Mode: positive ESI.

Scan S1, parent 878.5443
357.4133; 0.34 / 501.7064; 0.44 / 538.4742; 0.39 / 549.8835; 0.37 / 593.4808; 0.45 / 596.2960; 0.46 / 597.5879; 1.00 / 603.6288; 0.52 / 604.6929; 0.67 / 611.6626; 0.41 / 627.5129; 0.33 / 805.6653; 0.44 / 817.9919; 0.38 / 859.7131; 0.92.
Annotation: Unassigned. Retention time: 68.9 min.

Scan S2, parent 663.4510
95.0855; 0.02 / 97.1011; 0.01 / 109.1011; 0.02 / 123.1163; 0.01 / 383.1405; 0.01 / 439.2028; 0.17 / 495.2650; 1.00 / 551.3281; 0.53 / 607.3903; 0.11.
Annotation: [M+H]+ of Tris(2,4-di-tert-butylphenyl)phosphate (C42H63O4P); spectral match. c1cc(C(C)(C)C)cc(C(C)(C)C)c1OP(=O)(Oc1ccc(C(C)(C)C)cc1C(C)(C)C)Oc1ccc(C(C)(C)C)cc1C(C)(C)C. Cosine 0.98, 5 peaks. Retention time: 70.5 min.

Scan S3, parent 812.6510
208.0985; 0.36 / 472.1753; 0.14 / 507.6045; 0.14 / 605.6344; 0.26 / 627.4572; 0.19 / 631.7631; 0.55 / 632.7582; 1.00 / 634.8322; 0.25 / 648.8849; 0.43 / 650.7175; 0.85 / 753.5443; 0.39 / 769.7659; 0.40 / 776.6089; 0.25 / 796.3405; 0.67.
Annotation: Unknown. Retention time: 67.2 min.

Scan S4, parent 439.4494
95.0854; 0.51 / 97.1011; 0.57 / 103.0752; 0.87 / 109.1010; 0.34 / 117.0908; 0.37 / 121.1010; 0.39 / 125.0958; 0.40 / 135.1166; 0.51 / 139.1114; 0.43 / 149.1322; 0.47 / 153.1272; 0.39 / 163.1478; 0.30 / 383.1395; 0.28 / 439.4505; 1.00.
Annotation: C29H59O2+; most likely C29H58O2 as [M+H]+. No structure assigned. Class: Fatty Acyls. (p = 0.95). Retention time: 65.0 min.
Ranked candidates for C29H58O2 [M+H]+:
- Methyl octacosanoate, CCCCCCCCCCCCCCCCCCCCCCCCCCCC(=O)OC, p=0.24
- ethyl heptacosanoate, CCCCCCCCCCCCCCCCCCCCCCCCCCC(=O)OCC, p=0.04
- pentyl tetracosanoate, CCCCCCCCCCCCCCCCCCCCCCCC(=O)OCCCCC, p=0.04
- other, p=0.68

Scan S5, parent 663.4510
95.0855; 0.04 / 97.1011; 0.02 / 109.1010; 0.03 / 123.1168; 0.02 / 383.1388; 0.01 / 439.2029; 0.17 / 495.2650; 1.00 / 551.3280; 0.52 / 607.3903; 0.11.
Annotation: [M+H]+ of Tris(2,4-di-tert-butylphenyl)phosphate (C42H63O4P); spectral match. CC(C)(C)c1ccc(OP(=O)(Oc2ccc(C(C)(C)C)cc2C(C)(C)C)Oc2ccc(C(C)(C)C)cc2C(C)(C)C)c(C(C)(C)C)c1. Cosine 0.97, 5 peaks. Retention time: 65.9 min.

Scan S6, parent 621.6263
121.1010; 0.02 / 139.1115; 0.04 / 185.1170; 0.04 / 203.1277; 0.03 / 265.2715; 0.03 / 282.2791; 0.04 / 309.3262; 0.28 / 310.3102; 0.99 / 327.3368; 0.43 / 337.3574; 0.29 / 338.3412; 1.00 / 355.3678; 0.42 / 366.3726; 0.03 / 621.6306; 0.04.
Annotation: C40H81N2O2+; most likely C40H80N2O2 as [M+H]+. No structure assigned. (p = 0.99). Retention time: 64.9 min.
Ranked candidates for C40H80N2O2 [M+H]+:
- CCCCCCCCCCCCCCCCCCCC(=O)NCCNC(=O)CCCCCCCCCCCCCCCCC (in silico), p=0.21
- other, p=0.79

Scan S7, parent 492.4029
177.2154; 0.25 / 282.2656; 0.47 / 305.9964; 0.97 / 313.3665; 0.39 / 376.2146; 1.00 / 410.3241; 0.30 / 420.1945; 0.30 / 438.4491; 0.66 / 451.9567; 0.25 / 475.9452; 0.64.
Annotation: No annotation. Retention time: 69.3 min.

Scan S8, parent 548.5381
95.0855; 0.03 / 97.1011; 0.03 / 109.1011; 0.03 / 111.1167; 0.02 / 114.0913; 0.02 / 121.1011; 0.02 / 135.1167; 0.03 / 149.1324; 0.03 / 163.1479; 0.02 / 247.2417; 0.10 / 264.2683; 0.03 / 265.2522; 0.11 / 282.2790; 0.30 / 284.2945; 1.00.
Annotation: The ion is C36H70NO2+. Class: Fatty Acyls. (p = 1.00). Retention time: 64.7 min.

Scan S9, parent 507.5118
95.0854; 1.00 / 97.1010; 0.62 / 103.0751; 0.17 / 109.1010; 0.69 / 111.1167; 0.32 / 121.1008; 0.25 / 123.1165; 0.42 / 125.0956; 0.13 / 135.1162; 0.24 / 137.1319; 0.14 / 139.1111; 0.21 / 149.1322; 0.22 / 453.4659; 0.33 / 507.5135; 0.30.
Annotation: Best ion formula, uncertain: C34H67O2+. (p = 0.52). Retention time: 71.2 min.

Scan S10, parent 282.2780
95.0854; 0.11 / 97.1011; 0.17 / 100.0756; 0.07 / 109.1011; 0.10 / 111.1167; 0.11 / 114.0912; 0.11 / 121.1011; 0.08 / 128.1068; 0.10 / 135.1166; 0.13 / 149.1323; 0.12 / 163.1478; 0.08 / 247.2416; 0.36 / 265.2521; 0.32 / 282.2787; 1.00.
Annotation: The ion is C18H36NO+. Class: Fatty Acyls. (p = 1.00). Retention time: 66.8 min.

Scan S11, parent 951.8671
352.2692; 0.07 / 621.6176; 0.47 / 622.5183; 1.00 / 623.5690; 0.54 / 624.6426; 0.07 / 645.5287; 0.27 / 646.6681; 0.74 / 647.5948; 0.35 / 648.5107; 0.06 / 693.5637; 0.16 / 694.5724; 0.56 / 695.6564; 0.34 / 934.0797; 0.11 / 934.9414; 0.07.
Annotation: No annotation. Retention time: 69.5 min.

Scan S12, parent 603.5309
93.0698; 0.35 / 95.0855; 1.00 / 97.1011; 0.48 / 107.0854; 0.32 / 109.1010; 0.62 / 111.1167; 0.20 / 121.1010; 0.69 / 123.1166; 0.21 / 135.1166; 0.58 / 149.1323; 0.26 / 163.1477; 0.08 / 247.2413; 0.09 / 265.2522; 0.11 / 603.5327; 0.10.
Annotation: C39H71O4+; most likely C39H72O5 as [M+H-H2O]+. No structure assigned. (p = 0.96). Retention time: 67.4 min.

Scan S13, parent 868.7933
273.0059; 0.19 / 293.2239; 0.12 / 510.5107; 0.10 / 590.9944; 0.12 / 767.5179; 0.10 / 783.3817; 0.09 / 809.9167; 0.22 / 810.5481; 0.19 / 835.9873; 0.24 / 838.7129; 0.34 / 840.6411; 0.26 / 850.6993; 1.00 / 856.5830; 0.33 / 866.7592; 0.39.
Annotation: Unassigned. Retention time: 67.8 min.

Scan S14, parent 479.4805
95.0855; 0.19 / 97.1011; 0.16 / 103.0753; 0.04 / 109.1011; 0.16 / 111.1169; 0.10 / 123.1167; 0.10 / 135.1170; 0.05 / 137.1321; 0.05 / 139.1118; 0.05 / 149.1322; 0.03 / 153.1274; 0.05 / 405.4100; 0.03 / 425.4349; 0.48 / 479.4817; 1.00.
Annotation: Best ion formula, uncertain: C32H63O2+. (p = 0.58). Retention time: 68.7 min.

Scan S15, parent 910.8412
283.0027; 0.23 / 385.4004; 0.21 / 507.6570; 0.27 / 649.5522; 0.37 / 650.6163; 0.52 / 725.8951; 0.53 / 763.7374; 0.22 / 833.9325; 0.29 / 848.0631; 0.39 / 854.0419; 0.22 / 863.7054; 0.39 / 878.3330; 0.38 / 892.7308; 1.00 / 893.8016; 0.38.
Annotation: No annotation. Retention time: 69.4 min.

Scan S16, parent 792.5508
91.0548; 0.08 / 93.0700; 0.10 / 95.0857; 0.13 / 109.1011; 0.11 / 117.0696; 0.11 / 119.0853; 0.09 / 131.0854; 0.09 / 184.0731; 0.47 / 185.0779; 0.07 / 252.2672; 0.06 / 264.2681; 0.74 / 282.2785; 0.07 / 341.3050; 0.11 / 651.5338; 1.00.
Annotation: The ion is C45H79NO8P+. (p = 1.00). Retention time: 66.5 min.

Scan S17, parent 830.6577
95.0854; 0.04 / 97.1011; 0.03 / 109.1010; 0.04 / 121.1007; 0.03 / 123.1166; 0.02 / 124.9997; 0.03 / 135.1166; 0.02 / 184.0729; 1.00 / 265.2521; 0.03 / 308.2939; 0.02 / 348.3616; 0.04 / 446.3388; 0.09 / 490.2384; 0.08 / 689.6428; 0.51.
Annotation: The ion is C47H93NO8P+. (p = 0.97). Retention time: 65.5 min.

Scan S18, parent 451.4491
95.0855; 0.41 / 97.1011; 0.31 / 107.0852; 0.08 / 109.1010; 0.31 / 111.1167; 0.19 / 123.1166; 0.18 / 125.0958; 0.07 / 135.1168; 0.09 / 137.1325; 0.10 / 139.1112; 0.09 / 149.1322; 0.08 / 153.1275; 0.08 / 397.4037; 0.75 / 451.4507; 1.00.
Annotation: Level 4: C30H59O2+. Retention time: 71.1 min.

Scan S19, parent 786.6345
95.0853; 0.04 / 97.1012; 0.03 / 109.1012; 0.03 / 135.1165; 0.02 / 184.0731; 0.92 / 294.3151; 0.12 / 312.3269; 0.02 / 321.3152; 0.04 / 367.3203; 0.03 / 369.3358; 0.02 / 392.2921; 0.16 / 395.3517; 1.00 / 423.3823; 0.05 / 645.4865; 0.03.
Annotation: The ion is C45H89NO7P+. (p = 1.00). Retention time: 64.4 min.

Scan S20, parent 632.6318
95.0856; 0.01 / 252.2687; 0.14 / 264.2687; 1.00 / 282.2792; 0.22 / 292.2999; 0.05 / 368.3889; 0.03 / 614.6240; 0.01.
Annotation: Fragments are those of a ceramide. Mass fits Cer 18:1;O2/24:0, C42H83NO3, as [M+H-H2O]+. Retention time: 65.7 min.

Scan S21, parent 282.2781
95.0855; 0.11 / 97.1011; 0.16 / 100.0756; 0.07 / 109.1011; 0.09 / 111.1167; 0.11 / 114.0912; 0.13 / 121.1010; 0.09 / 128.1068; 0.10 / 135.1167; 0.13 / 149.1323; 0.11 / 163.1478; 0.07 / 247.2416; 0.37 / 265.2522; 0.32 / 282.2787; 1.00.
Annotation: The ion is C18H36NO+. (p = 1.00). Retention time: 65.7 min.

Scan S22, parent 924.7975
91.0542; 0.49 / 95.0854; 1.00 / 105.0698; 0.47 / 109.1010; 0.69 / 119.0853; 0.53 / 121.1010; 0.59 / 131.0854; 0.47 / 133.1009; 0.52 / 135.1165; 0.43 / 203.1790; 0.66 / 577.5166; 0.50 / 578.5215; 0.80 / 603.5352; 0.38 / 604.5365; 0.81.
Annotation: Level 3: TG 56:6 | C59H102O6 | [M+NH4]+. Retention time: 70.9 min.

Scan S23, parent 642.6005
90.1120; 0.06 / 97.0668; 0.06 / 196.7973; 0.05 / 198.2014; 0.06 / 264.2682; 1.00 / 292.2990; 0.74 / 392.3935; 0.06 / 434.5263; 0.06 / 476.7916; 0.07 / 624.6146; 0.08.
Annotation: The ion is C39H80NO5+. (p = 0.99). Retention time: 65.3 min.

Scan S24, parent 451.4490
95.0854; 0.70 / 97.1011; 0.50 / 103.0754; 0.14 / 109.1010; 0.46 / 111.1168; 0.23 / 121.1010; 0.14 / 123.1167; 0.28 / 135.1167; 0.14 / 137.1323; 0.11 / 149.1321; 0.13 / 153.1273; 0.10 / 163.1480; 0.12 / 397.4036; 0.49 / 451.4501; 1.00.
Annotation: Formula only (level 4): ion C30H59O2+; adduct uncertain. Retention time: 67.2 min.

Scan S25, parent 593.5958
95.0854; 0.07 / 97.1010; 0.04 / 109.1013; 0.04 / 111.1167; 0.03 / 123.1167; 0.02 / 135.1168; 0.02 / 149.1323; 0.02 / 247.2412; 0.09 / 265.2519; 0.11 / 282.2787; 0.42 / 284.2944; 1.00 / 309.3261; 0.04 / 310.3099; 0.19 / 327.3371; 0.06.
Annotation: C38H77N2O2+; most likely C38H76N2O2 as [M+H]+. No structure assigned. (p = 0.99). Retention time: 64.7 min.
Ranked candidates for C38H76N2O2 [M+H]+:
- N-[1-(octadecanoylamino)ethyl]octadecanamide, CCCCCCCCCCCCCCCCCC(=O)NC(C)NC(=O)CCCCCCCCCCCCCCCCC, p=0.38
- other, p=0.62

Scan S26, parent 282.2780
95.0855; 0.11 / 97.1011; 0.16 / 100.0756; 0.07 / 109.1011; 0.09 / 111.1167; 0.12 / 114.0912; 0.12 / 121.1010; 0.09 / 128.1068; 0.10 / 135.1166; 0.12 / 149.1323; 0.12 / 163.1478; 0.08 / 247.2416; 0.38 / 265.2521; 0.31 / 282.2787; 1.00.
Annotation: The ion is C18H36NO+. (p = 1.00). Retention time: 64.7 min.

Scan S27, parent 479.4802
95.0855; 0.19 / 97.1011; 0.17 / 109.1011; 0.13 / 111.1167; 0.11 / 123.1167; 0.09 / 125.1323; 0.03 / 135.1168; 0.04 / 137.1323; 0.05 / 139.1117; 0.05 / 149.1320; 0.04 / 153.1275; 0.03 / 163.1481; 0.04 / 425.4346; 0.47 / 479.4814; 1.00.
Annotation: Best ion formula, uncertain: C32H63O2+. (p = 0.58). Retention time: 69.6 min.

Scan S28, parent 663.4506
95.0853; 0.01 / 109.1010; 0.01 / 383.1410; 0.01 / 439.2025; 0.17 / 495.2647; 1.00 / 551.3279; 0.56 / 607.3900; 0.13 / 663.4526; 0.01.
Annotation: Neutral formula C42H63O4P ([M+H]+); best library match Tris(2,4-di-tert-butylphenyl)phosphate, SMILES CC(C)(C)c1ccc(OP(=O)(Oc2ccc(C(C)(C)C)cc2C(C)(C)C)Oc2ccc(C(C)(C)C)cc2C(C)(C)C)c(C(C)(C)C)c1. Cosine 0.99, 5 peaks. Retention time: 69.3 min.

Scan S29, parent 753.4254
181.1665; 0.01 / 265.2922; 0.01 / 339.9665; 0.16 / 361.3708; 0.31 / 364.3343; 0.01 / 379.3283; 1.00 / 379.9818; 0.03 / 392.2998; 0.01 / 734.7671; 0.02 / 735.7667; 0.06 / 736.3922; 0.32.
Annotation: Not annotated. Retention time: 64.3 min.

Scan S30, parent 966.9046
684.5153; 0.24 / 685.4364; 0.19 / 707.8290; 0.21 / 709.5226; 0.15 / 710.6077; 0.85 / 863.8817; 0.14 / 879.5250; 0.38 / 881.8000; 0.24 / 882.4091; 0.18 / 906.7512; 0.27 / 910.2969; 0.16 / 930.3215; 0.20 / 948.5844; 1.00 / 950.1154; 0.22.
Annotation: No confident match or formula. Retention time: 71.1 min.

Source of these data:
Source: Mus musculus
MS platform: LTQ Orbitrap Velos
Material: brain cortex
Treatment: wild-type West Nile virus
Time: 1 days
Extract: MPLEx chloroform/methanol, lipid phase
Strain: C57BL/6J
Method: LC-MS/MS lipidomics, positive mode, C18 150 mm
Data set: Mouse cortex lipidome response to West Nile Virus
